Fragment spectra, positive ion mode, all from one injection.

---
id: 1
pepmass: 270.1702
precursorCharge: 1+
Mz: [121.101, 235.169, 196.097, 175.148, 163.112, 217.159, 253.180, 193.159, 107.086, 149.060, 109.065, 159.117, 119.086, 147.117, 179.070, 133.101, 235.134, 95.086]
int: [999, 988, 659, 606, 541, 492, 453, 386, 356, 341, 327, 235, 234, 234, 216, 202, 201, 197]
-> Composition C14H24NO4+; not identified further. Estimated probability 0.95. It comes off at 7.6 min.

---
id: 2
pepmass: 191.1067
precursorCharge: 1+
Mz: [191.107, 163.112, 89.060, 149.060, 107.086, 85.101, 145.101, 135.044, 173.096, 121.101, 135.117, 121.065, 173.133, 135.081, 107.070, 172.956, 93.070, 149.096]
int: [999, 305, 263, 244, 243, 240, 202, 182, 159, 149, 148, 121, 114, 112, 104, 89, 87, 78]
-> Composition C12H15O2+; not identified further. Estimated probability 1.00. It comes off at 7.6 min.

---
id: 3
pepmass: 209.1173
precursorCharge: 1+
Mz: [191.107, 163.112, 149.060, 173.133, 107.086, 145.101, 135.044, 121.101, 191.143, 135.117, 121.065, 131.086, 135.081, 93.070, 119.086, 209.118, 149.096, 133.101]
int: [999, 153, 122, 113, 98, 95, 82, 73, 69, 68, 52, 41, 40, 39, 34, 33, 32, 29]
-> C12H17O3+; most likely C12H16O3 as [M+H]+. No structure assigned. Estimated probability 0.93. It comes off at 7.6 min.

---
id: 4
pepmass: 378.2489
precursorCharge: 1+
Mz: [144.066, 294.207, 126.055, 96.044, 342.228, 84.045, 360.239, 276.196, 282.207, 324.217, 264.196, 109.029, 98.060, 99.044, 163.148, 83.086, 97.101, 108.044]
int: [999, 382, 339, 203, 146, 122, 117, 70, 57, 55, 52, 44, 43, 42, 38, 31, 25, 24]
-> Assigned ions: 294.207 C17H28NO3+, 144.066 C6H10NO3+, 126.055 C6H8NO2+, 96.044 C5H6NO+. Composition C18H36NO7+; not identified further. Estimated probability 1.00. It comes off at 7.6 min.

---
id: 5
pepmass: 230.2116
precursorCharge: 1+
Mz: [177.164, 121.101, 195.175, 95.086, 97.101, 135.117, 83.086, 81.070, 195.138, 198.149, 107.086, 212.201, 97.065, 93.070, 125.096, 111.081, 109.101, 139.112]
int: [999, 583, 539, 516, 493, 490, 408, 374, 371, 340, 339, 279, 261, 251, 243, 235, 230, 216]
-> Assigned ions: 177.164 C13H21+, 121.101 C9H13+. Composition C13H28NO2+; not identified further. Likely class: Fatty Acyls. Estimated probability 0.99. It comes off at 7.7 min.

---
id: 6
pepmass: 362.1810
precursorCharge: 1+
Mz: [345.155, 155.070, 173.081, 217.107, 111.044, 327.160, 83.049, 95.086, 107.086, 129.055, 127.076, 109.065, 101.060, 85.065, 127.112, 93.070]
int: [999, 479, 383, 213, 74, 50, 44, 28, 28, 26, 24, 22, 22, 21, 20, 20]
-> C16H28NO8+; most likely C16H24O8 as [M+NH4]+. No structure assigned. Likely class: Carboxylic acids and derivatives. Estimated probability 0.98. It comes off at 7.7 min.
Ranked candidates for C16H24O8 [M+NH4]+: 43% 1,4,11,14-tetraoxacycloicosane-5,10,15,20-tetrone, O=C1CCCCC(=O)OCCOC(=O)CCCCC(=O)OCCO1; 3% 1,6,11,16-tetraoxacycloicosane-2,5,12,15-tetrone, O=C1CCC(=O)OCCCCOC(=O)CCC(=O)OCCCCO1; 54% none of these

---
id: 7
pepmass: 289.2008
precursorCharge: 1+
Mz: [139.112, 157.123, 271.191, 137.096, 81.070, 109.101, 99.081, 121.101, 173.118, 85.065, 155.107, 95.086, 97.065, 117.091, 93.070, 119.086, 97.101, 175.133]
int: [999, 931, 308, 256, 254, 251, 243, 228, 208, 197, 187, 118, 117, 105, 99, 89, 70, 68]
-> Assigned ions: 271.191 C15H27O4+, 157.123 C9H17O2+, 139.112 C9H15O+, 137.096 C9H13O+. Composition C15H29O5+; not identified further. Estimated probability 0.98. It comes off at 7.7 min.

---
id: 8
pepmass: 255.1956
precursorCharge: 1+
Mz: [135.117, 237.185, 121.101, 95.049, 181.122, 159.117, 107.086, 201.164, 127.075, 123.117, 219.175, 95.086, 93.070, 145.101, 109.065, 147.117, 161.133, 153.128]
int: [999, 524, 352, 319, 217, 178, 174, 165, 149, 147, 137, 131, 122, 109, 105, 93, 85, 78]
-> C15H27O3+; most likely C15H26O3 as [M+H]+. No structure assigned. Estimated probability 0.91. It comes off at 7.7 min.

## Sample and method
Source given for the study: environmental samples
MS platform: Q Exactive
Study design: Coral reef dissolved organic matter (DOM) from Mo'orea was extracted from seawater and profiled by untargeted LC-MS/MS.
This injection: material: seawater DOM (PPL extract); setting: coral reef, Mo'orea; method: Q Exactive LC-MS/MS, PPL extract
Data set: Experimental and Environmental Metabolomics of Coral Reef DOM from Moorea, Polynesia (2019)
